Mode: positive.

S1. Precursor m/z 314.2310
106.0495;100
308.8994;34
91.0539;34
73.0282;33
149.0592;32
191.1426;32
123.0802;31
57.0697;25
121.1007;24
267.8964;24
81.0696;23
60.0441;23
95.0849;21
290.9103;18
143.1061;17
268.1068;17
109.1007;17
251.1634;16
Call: The ion is C17H32NO4+. It comes off at 25.4 min.
Fragment ions: 57.0697 C4H9+ | 60.0441 C2H6NO+ | 73.0282 C3H5O2+ | 81.0696 C6H9+ | 91.0539 C7H7+ | 95.0849 C7H11+ | 106.0495 C3H8NO3+ | 109.1007 C8H13+ | 121.1007 C9H13+ (C8H19NO4 lost) | 123.0802 C8H11O+ (C9H21NO3 lost) | 143.1061 C8H15O2+ (C9H17NO2 lost) | 149.0592 C9H9O2+ (C8H23NO2 lost) | 251.1634 C15H23O3+ (C2H9NO lost)

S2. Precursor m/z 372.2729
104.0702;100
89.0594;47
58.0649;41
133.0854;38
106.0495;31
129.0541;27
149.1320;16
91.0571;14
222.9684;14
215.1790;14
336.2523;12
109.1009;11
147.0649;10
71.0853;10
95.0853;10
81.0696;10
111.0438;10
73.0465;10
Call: Likely formula C20H37NO5 ([M+H]+, ion C20H38NO5+). It comes off at 25.4 min.
Fragment ions: 58.0649 C3H8N+ | 71.0853 C5H11+ | 81.0696 C6H9+ | 95.0853 C7H11+ | 104.0702 C4H10NO2+ | 106.0495 C3H8NO3+ | 109.1009 C8H13+ | 111.0438 C6H7O2+ | 129.0541 C6H9O3+ | 147.0649 C6H11O4+ | 149.1320 C11H17+ | 336.2523 C20H34NO3+ (2 H2O lost)

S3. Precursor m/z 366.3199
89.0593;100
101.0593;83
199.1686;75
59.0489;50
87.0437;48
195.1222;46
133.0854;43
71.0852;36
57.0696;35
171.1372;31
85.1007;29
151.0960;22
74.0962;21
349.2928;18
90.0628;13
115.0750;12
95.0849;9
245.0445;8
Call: The ion is C19H44NO5+. Class: Organooxygen compounds. It comes off at 25.4 min.
Fragment ions: 57.0696 C4H9+ | 59.0489 C3H7O+ | 71.0852 C5H11+ | 85.1007 C6H13+ | 87.0437 C4H7O2+ | 95.0849 C7H11+ | 101.0593 C5H9O2+ | 115.0750 C6H11O2+ | 151.0960 C6H15O4+ | 171.1372 C10H19O2+ (C9H25NO3 lost) | 195.1222 C8H19O5+ (C11H25N lost) | 199.1686 C12H23O2+ (C7H21NO3 lost) | 349.2928 C19H41O5+ (NH3 lost)

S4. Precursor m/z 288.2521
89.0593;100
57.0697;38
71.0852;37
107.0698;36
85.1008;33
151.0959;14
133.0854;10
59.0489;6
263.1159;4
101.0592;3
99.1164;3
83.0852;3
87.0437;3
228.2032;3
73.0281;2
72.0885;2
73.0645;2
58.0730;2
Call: The ion is C16H34NO3+. It comes off at 25.9 min.
Fragment ions: 57.0697 C4H9+ | 59.0489 C3H7O+ | 71.0852 C5H11+ | 85.1008 C6H13+ | 107.0698 C4H11O3+ (C12H23N lost)

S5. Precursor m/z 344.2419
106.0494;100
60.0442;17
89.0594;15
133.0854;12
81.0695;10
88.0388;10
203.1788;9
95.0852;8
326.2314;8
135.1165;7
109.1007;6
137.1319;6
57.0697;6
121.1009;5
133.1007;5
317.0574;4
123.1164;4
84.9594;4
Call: Level 3: related to the [M+H]+ ion of 3-hydroxyundecanoyl serine, CCCCCCCCC(O)CC(=O)NC(CO)C(=O)O, with +C4H6 (+54.0470 Da). Formula C18H33NO5, [M+H]+. The formula is firmer than the structure. It comes off at 26.0 min.
Fragment ions: 57.0697 C4H9+ | 60.0442 C2H6NO+ | 81.0695 C6H9+ | 88.0388 C3H6NO2+ | 95.0852 C7H11+ | 106.0494 C3H8NO3+ | 109.1007 C8H13+ | 121.1009 C9H13+ | 123.1164 C9H15+ | 133.1007 C10H13+ | 135.1165 C10H15+ | 137.1319 C10H17+ | 203.1788 C15H23+ (C3H11NO5 lost) | 326.2314 C18H32NO4+ (H2O lost)

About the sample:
Sample origin: Archangium primigenium
MS platform: Orbitrap Fusion
Sample: method: Orbitrap Fusion
Data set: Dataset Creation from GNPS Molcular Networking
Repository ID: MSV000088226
